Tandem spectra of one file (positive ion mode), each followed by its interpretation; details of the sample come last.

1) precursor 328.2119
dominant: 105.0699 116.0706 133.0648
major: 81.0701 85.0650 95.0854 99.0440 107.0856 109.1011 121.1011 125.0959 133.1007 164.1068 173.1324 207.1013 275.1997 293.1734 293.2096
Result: Ion formula C17H30NO5+; adduct and structure open. Confidence 0.98. RT 8.5 min.
Peaks:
  81.0701: C6H9+
  85.0650: C5H9O+
  95.0854: C7H11+
  99.0440: C5H7O2+
  105.0699: C8H9+
  107.0856: C8H11+
  109.1011: C8H13+
  116.0706: C5H10NO2+
  125.0959: C8H13O+
  133.0648: C9H9O+
  133.1007: C10H13+
  164.1068: C10H14NO+
  173.1324: C13H17+

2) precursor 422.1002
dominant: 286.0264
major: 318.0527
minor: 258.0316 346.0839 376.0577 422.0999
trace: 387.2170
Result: [M+H]+ of O-Des[2-aminoethyl]-O-carboxymethyl dehydroamlodipine (C20H20ClNO7); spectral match. CCOC(=O)c1c(COCC(=O)O)nc(C)c(C(=O)OC)c1-c1ccccc1Cl. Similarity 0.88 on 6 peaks. RT 8.5 min.
Peaks:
  286.0264: C15H9ClNO3+
  318.0527: C16H13ClNO4+
  346.0839: C18H17ClNO4+ loss of C2H4O3
  376.0577: C18H15ClNO6+ loss of C2H6O
  422.0999: C20H21ClNO7+ (precursor)

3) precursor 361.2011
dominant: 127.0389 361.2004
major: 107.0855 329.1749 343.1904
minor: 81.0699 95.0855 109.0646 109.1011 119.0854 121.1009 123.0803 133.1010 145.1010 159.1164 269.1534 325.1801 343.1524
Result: Ion formula C21H29O5+; adduct and structure open. Confidence 1.00. RT 8.6 min.
Peaks:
  81.0699: C6H9+
  95.0855: C7H11+
  107.0855: C8H11+
  109.0646: C7H9O+
  109.1011: C8H13+
  119.0854: C9H11+
  123.0803: C8H11O+
  127.0389: C6H7O3+
  133.1010: C10H13+
  145.1010: C11H13+
  159.1164: C12H15+
  269.1534: C18H21O2+ loss of C3H8O3
  325.1801: C21H25O3+ loss of 2 H2O
  329.1749: C20H25O4+ loss of CH4O
  343.1904: C21H27O4+ loss of H2O
  361.2004: C21H29O5+ (precursor)

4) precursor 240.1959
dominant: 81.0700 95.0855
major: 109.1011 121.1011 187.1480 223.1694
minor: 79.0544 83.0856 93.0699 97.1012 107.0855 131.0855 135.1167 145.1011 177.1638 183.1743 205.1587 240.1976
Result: Ion formula C14H26NO2+; adduct and structure open. Confidence 0.99. RT 8.6 min.
Peaks:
  79.0544: C6H7+
  81.0700: C6H9+
  83.0856: C6H11+
  93.0699: C7H9+
  95.0855: C7H11+
  97.1012: C7H13+
  107.0855: C8H11+
  109.1011: C8H13+
  131.0855: C10H11+
  135.1167: C10H15+
  145.1011: C11H13+ loss of C3H13NO2
  177.1638: C13H21+ loss of CH5NO2
  183.1743: C12H23O+ loss of C2H3NO
  187.1480: C14H19+ loss of 2 H2O + NH3
  205.1587: C14H21O+ loss of H2O + NH3
  223.1694: C14H23O2+ loss of NH3
  240.1976: C14H26NO2+ (precursor)

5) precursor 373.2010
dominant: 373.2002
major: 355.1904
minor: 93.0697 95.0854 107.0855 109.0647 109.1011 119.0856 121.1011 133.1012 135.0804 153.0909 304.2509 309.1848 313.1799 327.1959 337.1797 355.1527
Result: Ion formula C22H29O5+; adduct and structure open. Confidence 1.00. RT 8.6 min.
Peaks:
  93.0697: C7H9+
  95.0854: C7H11+
  107.0855: C8H11+
  109.0647: C7H9O+
  109.1011: C8H13+
  119.0856: C9H11+
  133.1012: C10H13+
  153.0909: C9H13O2+
  309.1848: C21H25O2+ loss of CH2O2 + H2O
  313.1799: C20H25O3+ loss of C2H4O2
  327.1959: C21H27O3+ loss of CH2O2
  337.1797: C22H25O3+ loss of 2 H2O
  355.1904: C22H27O4+ loss of H2O
  373.2002: C22H29O5+ (precursor)
Structure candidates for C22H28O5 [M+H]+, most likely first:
  meprednisone, CC1CC2C3CCC4=CC(=O)C=CC4(C)C3C(=O)CC2(C)C1(O)C(=O)CO 14%
  CC(C)C12OC1C1OC13C1(OC1CC1(C)C4=C(CCC13C)C(=O)OC4)C2C 6%
  something else 80%

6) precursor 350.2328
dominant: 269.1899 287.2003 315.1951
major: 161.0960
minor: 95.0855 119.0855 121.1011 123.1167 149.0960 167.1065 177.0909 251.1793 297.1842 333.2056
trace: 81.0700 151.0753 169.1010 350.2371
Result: Ion C20H32NO4+, likely [M+NH4]+ of C20H28O4; structure open. Confidence 0.99. RT 8.6 min.
Peaks:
  81.0700: C6H9+
  95.0855: C7H11+
  119.0855: C9H11+
  123.1167: C9H15+
  149.0960: C10H13O+
  151.0753: C9H11O2+
  161.0960: C11H13O+
  167.1065: C10H15O2+
  169.1010: C13H13+
  177.0909: C11H13O2+
  251.1793: C19H23+ loss of CH9NO4
  269.1899: C19H25O+ loss of CH7NO3
  287.2003: C19H27O2+ loss of CH5NO2
  297.1842: C20H25O2+ loss of 2 H2O + NH3
  315.1951: C20H27O3+ loss of H2O + NH3
  333.2056: C20H29O4+ loss of NH3

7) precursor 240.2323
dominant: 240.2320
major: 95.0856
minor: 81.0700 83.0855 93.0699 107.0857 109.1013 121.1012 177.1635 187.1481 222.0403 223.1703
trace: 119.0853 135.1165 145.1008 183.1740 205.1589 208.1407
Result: Ion formula C15H30NO+; adduct and structure open. Confidence 0.99. RT 8.6 min.
Peaks:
  81.0700: C6H9+
  83.0855: C6H11+
  93.0699: C7H9+
  95.0856: C7H11+
  107.0857: C8H11+
  109.1013: C8H13+
  119.0853: C9H11+
  177.1635: C13H21+ loss of C2H9NO
  183.1740: C12H23O+ loss of C3H7N
  240.2320: C15H30NO+ (precursor)

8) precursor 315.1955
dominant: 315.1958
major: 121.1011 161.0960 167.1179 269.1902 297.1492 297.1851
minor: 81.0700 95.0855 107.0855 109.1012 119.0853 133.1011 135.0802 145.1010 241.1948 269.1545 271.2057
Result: Ion formula C20H27O3+; adduct and structure open. Confidence 1.00. RT 8.6 min.
Peaks:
  81.0700: C6H9+
  95.0855: C7H11+
  107.0855: C8H11+
  109.1012: C8H13+
  119.0853: C9H11+
  133.1011: C10H13+
  145.1010: C11H13+
  161.0960: C11H13O+
  241.1948: C18H25+ loss of C2H2O3
  269.1902: C19H25O+ loss of CH2O2
  271.2057: C19H27O+ loss of CO2
  297.1851: C20H25O2+ loss of H2O
  315.1958: C20H27O3+ (precursor)

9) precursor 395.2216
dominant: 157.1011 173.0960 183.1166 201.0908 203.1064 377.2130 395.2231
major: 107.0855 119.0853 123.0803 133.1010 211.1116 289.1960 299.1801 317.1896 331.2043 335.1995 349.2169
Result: Ion formula C25H31O4+; adduct and structure open. Confidence 0.99. RT 8.6 min.
Peaks:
  107.0855: C8H11+
  119.0853: C9H11+
  123.0803: C8H11O+
  133.1010: C10H13+
  157.1011: C12H13+
  173.0960: C12H13O+
  183.1166: C14H15+
  201.0908: C13H13O2+
  203.1064: C13H15O2+
  211.1116: C15H15O+
  299.1801: C23H23+ loss of C2H8O4
  317.1896: C23H25O+ loss of C2H6O3
  335.1995: C23H27O2+ loss of C2H4O2
  349.2169: C24H29O2+ loss of CH2O2
  395.2231: C25H31O4+ (precursor)

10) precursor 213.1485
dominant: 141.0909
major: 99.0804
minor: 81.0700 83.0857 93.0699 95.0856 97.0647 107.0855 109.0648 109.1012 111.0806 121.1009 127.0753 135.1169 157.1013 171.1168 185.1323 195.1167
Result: Ion formula C12H21O3+; adduct and structure open. Confidence 1.00. RT 8.6 min.
Peaks:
  81.0700: C6H9+
  83.0857: C6H11+
  93.0699: C7H9+
  95.0856: C7H11+
  97.0647: C6H9O+
  99.0804: C6H11O+
  107.0855: C8H11+
  109.0648: C7H9O+
  109.1012: C8H13+
  111.0806: C7H11O+
  127.0753: C7H11O2+ loss of C5H10O
  135.1169: C10H15+ loss of C2H6O3
  141.0909: C8H13O2+ loss of C4H8O

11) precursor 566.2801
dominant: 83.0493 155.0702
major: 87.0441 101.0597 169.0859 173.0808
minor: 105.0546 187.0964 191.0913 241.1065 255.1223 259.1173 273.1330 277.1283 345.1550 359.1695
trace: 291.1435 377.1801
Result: Ion C25H44NO13+, likely [M+NH4]+ of C25H40O13; structure open. Class: Carboxylic acids and derivatives. Confidence 1.00. RT 8.6 min.
Peaks:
  83.0493: C5H7O+
  87.0441: C4H7O2+
  101.0597: C5H9O2+
  105.0546: C4H9O3+
  155.0702: C8H11O3+
  169.0859: C9H13O3+
  173.0808: C8H13O4+
  187.0964: C9H15O4+
  191.0913: C8H15O5+
  241.1065: C12H17O5+
  255.1223: C13H19O5+
  259.1173: C12H19O6+
  273.1330: C13H21O6+
  277.1283: C12H21O7+
  345.1550: C16H25O8+
  359.1695: C17H27O8+
  377.1801: C17H29O9+

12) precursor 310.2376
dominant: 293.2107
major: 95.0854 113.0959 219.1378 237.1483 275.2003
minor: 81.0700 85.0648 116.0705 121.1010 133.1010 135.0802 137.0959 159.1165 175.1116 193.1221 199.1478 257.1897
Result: Ion formula C18H32NO3+; adduct and structure open. Confidence 0.97. RT 8.7 min.
Peaks:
  81.0700: C6H9+
  85.0648: C5H9O+
  95.0854: C7H11+
  113.0959: C7H13O+
  133.1010: C10H13+
  137.0959: C9H13O+
  159.1165: C12H15+
  193.1221: C12H17O2+
  199.1478: C15H19+
  237.1483: C14H21O3+ loss of C4H11N
  257.1897: C18H25O+ loss of 2 H2O + NH3
  275.2003: C18H27O2+ loss of H2O + NH3
  293.2107: C18H29O3+ loss of NH3

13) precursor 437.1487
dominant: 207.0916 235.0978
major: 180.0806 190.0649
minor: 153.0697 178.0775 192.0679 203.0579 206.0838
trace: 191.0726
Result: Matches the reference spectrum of Losartan carboxylic acid. Formula C22H21ClN6O2, ion [M+H]+, structure O=C(O)c1c(Cl)nc(CCCC)n1Cc1ccc(-c2ccccc2-c2nn[nH]n2)cc1. RT 8.7 min.
Peaks:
  153.0697: C12H9+
  180.0806: C13H10N+
  190.0649: C14H8N+
  203.0579: C8H12ClN2O2+
  206.0838: C14H10N2+•
  207.0916: C14H11N2+
  235.0978: C14H11N4+

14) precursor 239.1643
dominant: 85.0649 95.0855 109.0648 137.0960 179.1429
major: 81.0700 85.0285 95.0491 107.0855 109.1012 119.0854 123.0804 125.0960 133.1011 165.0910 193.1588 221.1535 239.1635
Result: Ion formula C14H23O3+; adduct and structure open. Confidence 0.99. RT 8.7 min.
Peaks:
  81.0700: C6H9+
  85.0285: C4H5O2+
  85.0649: C5H9O+
  95.0491: C6H7O+
  95.0855: C7H11+
  107.0855: C8H11+
  109.0648: C7H9O+
  109.1012: C8H13+
  119.0854: C9H11+
  123.0804: C8H11O+
  125.0960: C8H13O+
  133.1011: C10H13+
  137.0960: C9H13O+
  165.0910: C10H13O2+ loss of C4H10O
  179.1429: C12H19O+ loss of C2H4O2
  193.1588: C13H21O+ loss of CH2O2
  221.1535: C14H21O2+ loss of H2O
  239.1635: C14H23O3+ (precursor)

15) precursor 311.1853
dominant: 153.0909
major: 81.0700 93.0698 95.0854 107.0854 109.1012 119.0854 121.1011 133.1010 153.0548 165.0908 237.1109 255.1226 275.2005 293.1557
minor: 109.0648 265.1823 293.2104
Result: Ion formula C17H27O5+; adduct and structure open. Confidence 0.98. RT 8.7 min.
Peaks:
  81.0700: C6H9+
  93.0698: C7H9+
  95.0854: C7H11+
  107.0854: C8H11+
  109.0648: C7H9O+
  109.1012: C8H13+
  119.0854: C9H11+
  133.1010: C10H13+
  153.0548: C8H9O3+
  153.0909: C9H13O2+
  165.0908: C10H13O2+
  255.1226: C13H19O5+ loss of C4H8

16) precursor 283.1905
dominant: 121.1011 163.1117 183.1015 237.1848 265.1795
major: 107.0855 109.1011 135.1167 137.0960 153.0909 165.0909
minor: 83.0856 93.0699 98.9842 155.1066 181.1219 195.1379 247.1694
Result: Ion formula C16H27O4+; adduct and structure open. Confidence 1.00. RT 8.7 min.
Peaks:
  83.0856: C6H11+
  93.0699: C7H9+
  107.0855: C8H11+
  109.1011: C8H13+
  135.1167: C10H15+
  137.0960: C9H13O+
  153.0909: C9H13O2+
  155.1066: C9H15O2+
  163.1117: C11H15O+
  165.0909: C10H13O2+
  181.1219: C11H17O2+
  183.1015: C10H15O3+
  195.1379: C12H19O2+ loss of C4H8O2
  237.1848: C15H25O2+ loss of CH2O2
  247.1694: C16H23O2+ loss of 2 H2O
  265.1795: C16H25O3+ loss of H2O

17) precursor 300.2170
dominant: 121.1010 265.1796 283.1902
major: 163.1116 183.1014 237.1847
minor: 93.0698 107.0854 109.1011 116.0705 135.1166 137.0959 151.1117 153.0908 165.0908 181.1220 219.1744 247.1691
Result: Ion formula C16H30NO4+; adduct and structure open. Confidence 1.00. RT 8.8 min.
Peaks:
  93.0698: C7H9+
  107.0854: C8H11+
  109.1011: C8H13+
  135.1166: C10H15+
  137.0959: C9H13O+
  151.1117: C10H15O+
  153.0908: C9H13O2+
  163.1116: C11H15O+
  165.0908: C10H13O2+
  181.1220: C11H17O2+
  183.1014: C10H15O3+
  219.1744: C15H23O+ loss of CH7NO3
  237.1847: C15H25O2+ loss of CH5NO2
  247.1691: C16H23O2+ loss of 2 H2O + NH3
  265.1796: C16H25O3+ loss of H2O + NH3
  283.1902: C16H27O4+ loss of NH3

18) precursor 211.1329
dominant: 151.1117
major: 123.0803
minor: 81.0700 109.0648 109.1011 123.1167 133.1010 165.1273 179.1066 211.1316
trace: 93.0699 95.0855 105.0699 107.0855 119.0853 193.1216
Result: Level 3: related to the [M+H]+ ion of Methyl jasmonate, CCC=CCC1C(=O)CCC1CC(=O)OC, with -CH2 (-14.0157 Da). That gives C12H18O3 ([M+H]+). The link is tentative. RT 8.8 min.
Peaks:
  81.0700: C6H9+
  93.0699: C7H9+
  95.0855: C7H11+
  105.0699: C8H9+
  107.0855: C8H11+
  109.0648: C7H9O+
  109.1011: C8H13+
  119.0853: C9H11+ loss of C3H8O3
  123.0803: C8H11O+ loss of C4H8O2
  123.1167: C9H15+ loss of C3H4O3
  133.1010: C10H13+ loss of C2H6O3
  151.1117: C10H15O+ loss of C2H4O2
  165.1273: C11H17O+ loss of CH2O2
  179.1066: C11H15O2+ loss of CH4O
  193.1216: C12H17O2+ loss of H2O
  211.1316: C12H19O3+ (precursor)

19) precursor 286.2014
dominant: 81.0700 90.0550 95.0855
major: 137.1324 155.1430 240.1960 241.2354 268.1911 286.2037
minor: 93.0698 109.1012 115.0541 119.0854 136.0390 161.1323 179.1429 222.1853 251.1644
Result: Ion formula C15H28NO4+; adduct and structure open. Confidence 1.00. RT 8.8 min.
Peaks:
  81.0700: C6H9+
  90.0550: C3H8NO2+
  93.0698: C7H9+
  95.0855: C7H11+
  109.1012: C8H13+
  115.0541: C9H7+
  119.0854: C9H11+
  136.0390: C7H6NO2+
  137.1324: C10H17+
  155.1430: C10H19O+
  161.1323: C12H17+
  179.1429: C12H19O+
  222.1853: C14H24NO+ loss of CH2O2 + H2O
  240.1960: C14H26NO2+ loss of CH2O2
  251.1644: C15H23O3+ loss of H2O + NH3
  268.1911: C15H26NO3+ loss of H2O
  286.2037: C15H28NO4+ (precursor)

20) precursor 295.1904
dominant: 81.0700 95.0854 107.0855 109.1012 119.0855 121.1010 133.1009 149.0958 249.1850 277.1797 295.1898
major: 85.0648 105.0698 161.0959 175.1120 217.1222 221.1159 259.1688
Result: Ion formula C17H27O4+; adduct and structure open. Confidence 1.00. RT 8.8 min.
Peaks:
  81.0700: C6H9+
  85.0648: C5H9O+
  95.0854: C7H11+
  105.0698: C8H9+
  107.0855: C8H11+
  109.1012: C8H13+
  119.0855: C9H11+
  133.1009: C10H13+
  149.0958: C10H13O+
  161.0959: C11H13O+
  175.1120: C12H15O+
  217.1222: C14H17O2+ loss of C3H10O2
  249.1850: C16H25O2+ loss of CH2O2
  259.1688: C17H23O2+ loss of 2 H2O
  277.1797: C17H25O3+ loss of H2O
  295.1898: C17H27O4+ (precursor)

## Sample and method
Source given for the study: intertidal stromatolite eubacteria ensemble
Instrument: Q Exactive
Material: pool water (dissolved organic matter)
Setting: stromatolite barrage pool
Method: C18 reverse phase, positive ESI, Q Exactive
Site: S5
Title: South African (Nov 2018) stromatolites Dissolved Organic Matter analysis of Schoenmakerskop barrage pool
